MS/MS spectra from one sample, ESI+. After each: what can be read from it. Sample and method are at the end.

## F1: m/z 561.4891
561.4871 / 100 precursor; 95.0863 / 16 C7H11+; 81.0703 / 6 C6H9+; 543.4748 / 6; 83.0856 / 5 C6H11+
121.1017 / 5 C9H13+; 558.3979 / 4; 137.1346 / 4; 559.4640 / 4; 123.1174 / 4 C9H15+
97.1013 / 3 C7H13+; 109.1014 / 3 C8H13+; 293.2481 / 3 C19H33O2+; 525.4713 / 3; 209.1529 / 3
165.1652 / 3 C12H21+; 307.2651 / 3 C20H35O2+; 91.0530 / 2
The ion is C36H65O4+. Class: Fatty Acyls. Retention 6.2 min.

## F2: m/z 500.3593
440.3388 / 100 C25H46NO5+ (loss of C2H4O2); 278.2853 / 66 C19H36N+; 441.3388 / 31; 320.2944 / 27; 296.2958 / 26 C19H38NO+
398.3252 / 22; 380.3155 / 16; 279.2721 / 15; 338.3023 / 15; 84.0450 / 8 C4H6NO+
321.3070 / 7; 82.0652 / 5 C5H8N+; 399.3333 / 5; 93.0703 / 4 C7H9+; 121.1013 / 4 C9H13+
297.2994 / 4; 81.0702 / 4; 381.3183 / 4
Likely formula C27H49NO7 ([M+H]+, ion C27H50NO7+). Class: Carboxylic acids and derivatives. Retention 6.2 min.
Ranked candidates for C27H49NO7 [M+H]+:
15% CCCCCCCCCCCCCCCC(OC(C)=O)C(OC(C)=O)C(COC(C)=O)NC(C)=O (in silico)
85% other

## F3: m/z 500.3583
440.3371 / 100 C25H46NO5+ (loss of C2H4O2); 278.2855 / 68 C19H36N+; 398.3266 / 22 C23H44NO4+; 296.2958 / 22 C19H38NO+; 320.2962 / 22 C21H38NO+
441.3416 / 21; 380.3167 / 15 C23H42NO3+; 338.3050 / 13; 279.2752 / 12; 84.0445 / 8 C4H6NO+
321.2986 / 5; 297.2988 / 5; 339.3121 / 4; 381.3191 / 4; 107.0859 / 3
399.3356 / 3; 121.1042 / 3; 82.0669 / 3
Likely formula C27H49NO7 ([M+H]+, ion C27H50NO7+). Class: Carboxylic acids and derivatives. Retention 6.2 min.
Ranked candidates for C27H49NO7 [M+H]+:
15% CCCCCCCCCCCCCCCC(OC(C)=O)C(OC(C)=O)C(COC(C)=O)NC(C)=O (in silico)
85% other

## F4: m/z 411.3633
411.3650 / 100 precursor; 203.1799 / 42 C15H23+; 393.3555 / 42; 95.0855 / 38 C7H11+; 109.1019 / 32 C8H13+
217.1958 / 32 C16H25+; 135.1178 / 31 C10H15+; 177.1647 / 29 C13H21+; 175.1495 / 27 C13H19+; 189.1635 / 26 C14H21+
191.1768 / 25; 147.1184 / 24; 119.0863 / 22 C9H11+; 257.2268 / 21 C19H29+; 193.1591 / 21 C13H21O+
149.1328 / 19 C11H17+; 161.1324 / 19 C12H17+; 133.1001 / 18
The ion is C29H47O+. Retention 6.4 min.
Ranked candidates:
9% CC1(C)CCC2CCC3(C)C(=CCC4C5(C)CCC(=O)C(C)(C)C5CCC43C)C2C1 as [M+H]+
5% CC1(C)CCC2(C)CCC3(C)C(=CCC4C5(C)CCC(O)C(C)(O)C5CCC43C)C2C1 as [M+H-H2O]+
86% other

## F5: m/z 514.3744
454.3526 / 100 C26H48NO5+ (loss of C2H4O2); 142.0267 / 93 C6H6O4+•; 292.3010 / 61 C20H38N+; 455.3563 / 23; 412.3441 / 16 C24H46NO4+
334.3065 / 15; 352.3247 / 15; 310.3081 / 13; 84.0449 / 12 C4H6NO+; 293.2930 / 11
394.3333 / 10 C24H44NO3+; 335.3138 / 8; 239.2388 / 5; 294.2896 / 5; 82.0649 / 5 C5H8N+
311.3035 / 5; 121.0997 / 5; 95.0848 / 5
Likely formula C28H51NO7 ([M+H]+, ion C28H52NO7+). Class: Carboxylic acids and derivatives. Retention 6.5 min.
Ranked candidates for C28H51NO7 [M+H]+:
14% CCCCCCCCCCCCCCCCC(OC(C)=O)C(OC(C)=O)C(COC(C)=O)NC(C)=O (in silico)
4% CC(=O)NC(COC(C)=O)C(OC(C)=O)C(CCCCCCCCCCCCCC(C)C)OC(C)=O (in silico)
82% other

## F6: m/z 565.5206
265.2542 / 100 C18H33O+; 311.2955 / 29 C20H39O2+; 283.2642 / 25 C18H35O2+; 247.2430 / 24 C18H31+; 95.0864 / 22 C7H11+
121.1024 / 18 C9H13+; 83.0857 / 18 C6H11+; 529.4986 / 16 C36H65O2+ (loss of 2 H2O); 266.2569 / 16; 135.1181 / 15 C10H15+
97.1019 / 15 C7H13+; 81.0700 / 15 C6H9+; 149.1333 / 12 C11H17+; 125.0969 / 10 C8H13O+; 109.1020 / 9 C8H13+
123.1175 / 8 C9H15+; 547.5118 / 8 C36H67O3+ (loss of H2O); 107.0859 / 8 C8H11+
The ion is C36H69O4+. Retention 6.6 min.

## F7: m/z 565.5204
265.2539 / 100 C18H33O+; 283.2634 / 21 C18H35O2+; 311.2946 / 18 C20H39O2+; 247.2440 / 17; 529.4985 / 14 C36H65O2+ (loss of 2 H2O)
266.2570 / 13; 95.0860 / 12 C7H11+; 149.1326 / 11 C11H17+; 81.0706 / 10 C6H9+; 135.1184 / 10
153.1287 / 10 C10H17O+; 83.0861 / 8 C6H11+; 121.1023 / 8 C9H13+; 97.1019 / 8 C7H13+; 111.1184 / 7
163.1492 / 7 C12H19+; 85.1017 / 7 C6H13+; 547.5107 / 6 C36H67O3+ (loss of H2O)
The ion is C36H69O4+. Retention 6.6 min.

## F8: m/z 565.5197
265.2536 / 100 C18H33O+; 283.2623 / 40; 247.2430 / 30 C18H31+; 135.1166 / 14 C10H15+; 81.0707 / 13 C6H9+
266.2574 / 13; 121.1013 / 12 C9H13+; 163.1495 / 11 C12H19+; 109.1017 / 10 C8H13+; 111.0828 / 10
83.0850 / 10 C6H11+; 529.4978 / 9 C36H65O2+ (loss of 2 H2O); 284.2677 / 9; 97.1015 / 8 C7H13+; 149.1340 / 8
95.0871 / 8; 547.5128 / 8; 153.1301 / 8
The ion is C36H69O4+. Class: Fatty Acyls. Retention 6.7 min.

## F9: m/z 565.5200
265.2526 / 100 C18H33O+; 283.2636 / 30 C18H35O2+; 97.1020 / 24 C7H13+; 247.2415 / 24; 135.1167 / 21 C10H15+
95.0862 / 19 C7H11+; 266.2568 / 18; 109.1024 / 17 C8H13+; 83.0864 / 16 C6H11+; 81.0709 / 15 C6H9+
153.1286 / 14 C10H17O+; 121.0999 / 14; 163.1485 / 13 C12H19+; 529.4988 / 10 C36H65O2+ (loss of 2 H2O); 149.1353 / 9
111.0838 / 8; 177.1660 / 8; 181.1574 / 8
The ion is C36H69O4+. Class: Fatty Acyls. Retention 6.7 min.

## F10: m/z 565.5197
265.2534 / 100 C18H33O+; 529.4966 / 26; 247.2418 / 26 C18H31+; 95.0864 / 20 C7H11+; 121.1023 / 16 C9H13+
97.1014 / 15 C7H13+; 266.2600 / 15; 163.1476 / 14; 325.3133 / 13; 167.1416 / 13
109.1021 / 11 C8H13+; 283.2604 / 10; 153.1302 / 10; 99.1179 / 9 C7H15+; 125.0990 / 9
105.0723 / 8; 326.3159 / 8; 111.1182 / 8
The ion is C36H69O4+. Class: Fatty Acyls. Retention 6.7 min.

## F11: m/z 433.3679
151.0761 / 100 C9H11O2+; 433.3644 / 20 precursor; 191.1072 / 16 C12H15O2+; 152.0790 / 8; 150.0677 / 7
205.1237 / 6 C13H17O2+; 123.0826 / 5; 98.9837 / 5; 414.3542 / 4; 177.0900 / 3
415.3619 / 2; 431.3526 / 2; 133.0668 / 2; 283.2643 / 2; 311.2931 / 2
95.0869 / 2; 116.9946 / 1; 105.0720 / 1
Likely formula C28H48O3 ([M+H]+, ion C28H49O3+). Class: Prenol lipids. Retention 6.8 min.
Ranked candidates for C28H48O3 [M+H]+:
30% 13'-Hydroxy-gamma-tocopherol, Cc1c(O)cc2c(c1C)OC(C)(CCCC(C)CCCC(C)CCCC(C)CO)CC2
4% Cc1cc(O)c(C)c2c1OC(C)(CCCC(C)CCCC(C)CCCC(C)CO)CC2 (in silico)
66% other

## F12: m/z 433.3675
151.0760 / 100 C9H11O2+; 311.2950 / 23 C20H39O2+; 191.1085 / 14; 433.3654 / 10 precursor; 152.0792 / 9
98.9848 / 8; 123.0811 / 7 C8H11O+; 150.0669 / 6; 205.1235 / 4 C13H17O2+; 120.0826 / 4
122.0735 / 4; 95.0861 / 3; 177.0899 / 3; 166.0924 / 3; 415.3613 / 2
173.0971 / 2; 414.3479 / 2; 121.0663 / 2
Likely formula C28H48O3 ([M+H]+, ion C28H49O3+). Class: Prenol lipids. Retention 6.8 min.
Ranked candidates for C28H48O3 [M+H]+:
30% 13'-Hydroxy-gamma-tocopherol, Cc1c(O)cc2c(c1C)OC(C)(CCCC(C)CCCC(C)CCCC(C)CO)CC2
4% Cc1cc(O)c(C)c2c1OC(C)(CCCC(C)CCCC(C)CCCC(C)CO)CC2 (in silico)
66% other

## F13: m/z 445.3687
165.0917 / 100 C10H13O2+; 428.3657 / 68 C29H48O2+•; 427.3586 / 58 C29H47O2+ (loss of H2O); 429.3704 / 15; 205.1234 / 14 C13H17O2+
166.0960 / 10; 231.1369 / 9; 149.0968 / 8 C10H13O+; 191.1062 / 8; 164.0837 / 8
83.0858 / 7 C6H11+; 203.1082 / 7 C13H15O2+; 177.0928 / 6; 163.1139 / 5; 97.1017 / 5 C7H13+
109.1014 / 4 C8H13+; 137.0977 / 4; 345.2783 / 4
The ion is C29H49O3+. Class: Prenol lipids. Retention 7.0 min.

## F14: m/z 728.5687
276.2693 / 100 C19H34N+; 548.5079 / 53; 710.5567 / 51 C41H76NO8+ (loss of H2O); 530.4913 / 26; 277.2727 / 23
711.5601 / 20; 549.5123 / 18; 531.4941 / 18 C39H63+; 368.3161 / 15 C22H42NO3+; 259.2408 / 14
518.4938 / 8 C34H64NO2+; 272.2601 / 7 C16H34NO2+; 294.2809 / 7 C19H36NO+; 108.0821 / 7 C7H10N+; 83.0867 / 6 C6H11+
135.1179 / 6 C10H15+; 264.2668 / 6; 121.1020 / 6 C9H13+
[M+H]+ of HexCer 35:2;O3, C41H77NO9. Retention 7.0 min.

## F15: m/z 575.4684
339.3273 / 100 C22H43O2+; 557.4603 / 21 C36H61O4+ (loss of H2O); 340.3318 / 16; 559.4724 / 11; 97.1024 / 8 C7H13+
558.4603 / 7; 475.3829 / 6; 147.1166 / 6 C11H15+; 539.4406 / 6; 403.3692 / 6
109.1029 / 6; 541.4693 / 6; 279.2334 / 5 C18H31O2+; 459.3837 / 5 C30H51O3+; 255.2170 / 5
555.4477 / 5; 189.1160 / 5; 185.1367 / 5
The ion is C36H63O5+. Retention 7.2 min.

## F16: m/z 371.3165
129.0554 / 100 C6H9O3+; 147.0659 / 70 C6H11O4+; 101.0600 / 33 C5H9O2+; 111.0450 / 26 C6H7O2+; 83.0497 / 6
113.1329 / 6; 130.0586 / 3; 148.0696 / 3; 259.1868 / 2; 102.0637 / 1
241.1809 / 1 C14H25O3+ (*C(=O)CCCCC(=O)OCC(CC)CCCC); 112.0489 / 1
Level 2: Di(2-ethylhexyl) adipate | C22H42O4 | [M+H]+ | C(C)C(CCCC)COC(=O)CCCCC(=O)OCC(CC)CCCC. Class: Lipids and lipid-like molecules > Fatty Acyls. Retention 7.2 min.

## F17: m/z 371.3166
129.0552 / 100 C6H9O3+; 147.0657 / 58 C6H11O4+; 101.0603 / 25 C5H9O2+; 111.0447 / 23 C6H7O2+; 130.0582 / 6
83.0498 / 5; 113.1324 / 4; 148.0697 / 4; 241.1821 / 2; 259.1912 / 2 C14H27O4+ (*OC(=O)CCCCC(=O)OCC(CC)CCCC)
112.0482 / 1
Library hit: Di(2-ethylhexyl) adipate; C22H42O4; [M+H]+; C(OC(=O)CCCCC(=O)OCC(CC)CCCC)C(CC)CCCC. Class: Lipids and lipid-like molecules / Fatty Acyls. Retention 7.2 min.

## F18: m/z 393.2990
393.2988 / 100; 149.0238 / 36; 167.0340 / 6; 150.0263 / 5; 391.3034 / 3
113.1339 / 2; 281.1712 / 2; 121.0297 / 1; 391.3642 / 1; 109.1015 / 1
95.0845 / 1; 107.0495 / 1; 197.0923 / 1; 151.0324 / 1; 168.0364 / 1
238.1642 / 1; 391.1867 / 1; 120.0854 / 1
Unknown. Retention 7.2 min.

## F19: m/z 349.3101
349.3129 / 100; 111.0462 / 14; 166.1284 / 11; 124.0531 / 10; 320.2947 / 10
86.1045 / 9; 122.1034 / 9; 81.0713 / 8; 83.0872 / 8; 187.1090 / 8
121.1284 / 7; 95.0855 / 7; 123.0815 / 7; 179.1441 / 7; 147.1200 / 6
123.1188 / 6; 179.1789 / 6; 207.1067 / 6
No confident match or formula. Retention 7.5 min.

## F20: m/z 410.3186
410.3184 / 100 precursor; 151.0759 / 75 C9H11O2+; 191.1072 / 31 C12H15O2+; 189.0922 / 16 C12H13O2+; 109.1022 / 15 C8H13+
81.0706 / 13 C6H9+; 150.0686 / 13 C9H10O2+•; 152.0803 / 10; 135.1178 / 10 C10H15+; 203.1806 / 9 C15H23+
121.1021 / 9 C9H13+; 95.0858 / 8 C7H11+; 206.1302 / 8 C13H18O2+•; 149.1335 / 6 C11H17+; 192.1109 / 6
123.0811 / 6 C8H11O+; 147.1175 / 5 C11H15+; 218.1298 / 5
The ion is best explained as C28H42O2+. Retention 7.7 min.

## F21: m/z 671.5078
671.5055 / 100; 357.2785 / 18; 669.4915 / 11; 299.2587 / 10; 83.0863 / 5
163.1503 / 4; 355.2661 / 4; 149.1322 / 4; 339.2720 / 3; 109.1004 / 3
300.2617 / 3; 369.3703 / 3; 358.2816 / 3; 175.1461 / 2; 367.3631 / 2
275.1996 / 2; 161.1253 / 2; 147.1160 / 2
Unassigned. Retention 7.7 min.

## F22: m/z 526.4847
236.2377 / 100 C16H30N+; 508.4715 / 32; 490.4612 / 29; 237.2415 / 22; 478.4621 / 16 C31H60NO2+ (loss of CH4O2)
224.2367 / 15; 254.2482 / 13 C16H32NO+; 509.4747 / 9; 491.4675 / 7; 144.1032 / 7 C7H14NO2+
479.4647 / 6; 219.2130 / 5; 264.2697 / 4; 272.2586 / 3; 82.0664 / 3
93.0759 / 3; 111.1184 / 3; 81.0698 / 3
The ion is C32H64NO4+. Retention 7.7 min.

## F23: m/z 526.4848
236.2381 / 100 C16H30N+; 508.4720 / 39 C32H62NO3+ (loss of H2O); 490.4647 / 36 C32H60NO2+ (loss of 2 H2O); 224.2372 / 18 C15H30N+; 254.2474 / 15
237.2372 / 15; 478.4597 / 12; 509.4792 / 10; 81.0701 / 6 C6H9+; 479.4697 / 5
491.4615 / 5; 225.2389 / 5; 83.0850 / 5 C6H11+; 144.1023 / 5 C7H14NO2+; 272.2576 / 5
109.1003 / 4; 149.1339 / 3; 492.4793 / 3
The ion is C32H64NO4+. Retention 7.8 min.

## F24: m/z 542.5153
524.5040 / 100 C33H66NO3+ (loss of H2O); 542.5174 / 50 precursor; 525.5052 / 35; 270.2789 / 30 C17H36NO+; 506.4949 / 23 C33H64NO2+ (loss of 2 H2O)
142.0278 / 19; 252.2723 / 11; 507.4946 / 8; 256.2652 / 7 C16H34NO+; 288.2884 / 6
254.2491 / 6 C16H32NO+; 522.4926 / 6; 271.2875 / 6; 526.5067 / 5; 95.0857 / 5 C7H11+
158.1180 / 5 C8H16NO2+; 540.5003 / 4; 272.2562 / 4
Likely formula C33H67NO4 ([M+H]+, ion C33H68NO4+). Class: Sphingolipids. Retention 7.8 min.

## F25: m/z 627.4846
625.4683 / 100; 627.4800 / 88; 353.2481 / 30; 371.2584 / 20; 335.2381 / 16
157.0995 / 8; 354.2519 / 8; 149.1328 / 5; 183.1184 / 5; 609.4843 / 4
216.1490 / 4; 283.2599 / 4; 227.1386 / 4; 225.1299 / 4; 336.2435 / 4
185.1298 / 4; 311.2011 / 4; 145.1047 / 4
No annotation. Retention 7.8 min.

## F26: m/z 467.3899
407.3671 / 100 C30H47+ (loss of C2H4O2); 191.1799 / 82 C14H23+; 189.1658 / 67; 203.1814 / 51; 95.0854 / 50 C7H11+
215.1855 / 35; 175.1491 / 30 C13H19+; 217.1888 / 30; 408.3780 / 30 C30H48+•; 159.1171 / 29 C12H15+
177.1646 / 27 C13H21+; 135.1164 / 27 C10H15+; 467.3914 / 26 precursor; 121.1024 / 23 C9H13+; 137.1322 / 23 C10H17+
205.1964 / 20 C15H25+; 123.1168 / 20 C9H15+; 117.0698 / 19 C9H9+
The ion is C32H51O2+. Class: Prenol lipids. Retention 7.9 min.

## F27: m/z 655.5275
308.2603 / 100 C19H34NO2+; 395.2920 / 36 C22H39N2O4+; 326.2696 / 29 C19H36NO3+; 413.3059 / 27; 637.5123 / 23
106.0511 / 23 C3H8NO3+; 145.0618 / 21 C5H9N2O3+; 280.2648 / 16 C18H34NO+; 251.2377 / 15 C17H31O+; 309.2634 / 15
163.0699 / 9; 655.5199 / 8 precursor; 330.2658 / 8 C18H36NO4+; 81.0720 / 7; 638.5201 / 6
414.3024 / 5; 331.2696 / 5; 233.2278 / 5 C17H29+
Likely formula C37H70N2O7 ([M+H]+, ion C37H71N2O7+). Class: Carboxylic acids and derivatives. Retention 7.9 min.
Ranked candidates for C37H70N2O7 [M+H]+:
49% CC(C)CCCCCCCCCCCC(=O)OC(CCCCCCCCCCCC(C)C)CC(=O)NCC(=O)NC(CO)C(=O)O
5% NAGlySer 15:0/17:0, CCCCCCCCCCCCCCC(=O)OC(CCCCCCCC)CCCCCCCC(=O)NCC(=O)NC(CO)C(=O)O
46% other

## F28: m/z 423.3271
165.0921 / 100 C10H13O2+; 81.0708 / 41 C6H9+; 205.1226 / 18 C13H17O2+; 137.1328 / 17 C10H17+; 109.1023 / 16 C8H13+
95.0862 / 13 C7H11+; 166.0964 / 11; 423.3294 / 10 precursor; 231.1385 / 9 C15H19O2+; 149.0968 / 8 C10H13O+
164.0836 / 8; 121.1005 / 8; 421.3503 / 6; 93.0711 / 6 C7H9+; 137.0958 / 6 C9H13O+
133.1013 / 6 C10H13+; 123.1173 / 6 C9H15+; 149.1344 / 6
The ion is C29H43O2+. Class: Prenol lipids. Retention 7.9 min.
Ranked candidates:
30% Vatiquinone, CC(C)=CCCC(C)=CCCC(C)=CCCC(C)(O)CCC1=C(C)C(=O)C(C)=C(C)C1=O as [M+H-H2O]+
10% CC(C)=CCCC(C)=CC=CC(C)=CCCC1(C)CCc2c(C)c(O)c(C)c(C)c2O1 as [M+H]+
60% other

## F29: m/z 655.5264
308.2591 / 100 C19H34NO2+; 106.0501 / 34 C3H8NO3+; 413.2989 / 30; 145.0605 / 29 C5H9N2O3+; 309.2632 / 27
280.2657 / 27; 637.5182 / 27 C37H69N2O6+ (loss of H2O); 251.2374 / 22 C17H31O+; 326.2683 / 21; 395.2903 / 17 C22H39N2O4+
233.2297 / 15; 330.2632 / 15; 396.2923 / 9; 121.1011 / 8 C9H13+; 163.0711 / 8 C5H11N2O4+
638.5143 / 7; 97.1017 / 6 C7H13+; 414.3060 / 6
Likely formula C37H70N2O7 ([M+H]+, ion C37H71N2O7+). Class: Carboxylic acids and derivatives. Retention 7.9 min.
Ranked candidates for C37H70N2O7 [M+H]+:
49% CC(C)CCCCCCCCCCCC(=O)OC(CCCCCCCCCCCC(C)C)CC(=O)NCC(=O)NC(CO)C(=O)O
5% NAGlySer 15:0/17:0, CCCCCCCCCCCCCCC(=O)OC(CCCCCCCC)CCCCCCCC(=O)NCC(=O)NC(CO)C(=O)O
46% other

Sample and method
Sample origin: Homo sapiens
Instrument: maXis
Material: feces (swab extract)
Extract: 90% ethanol
Data set: AMG 500 09202016
MassIVE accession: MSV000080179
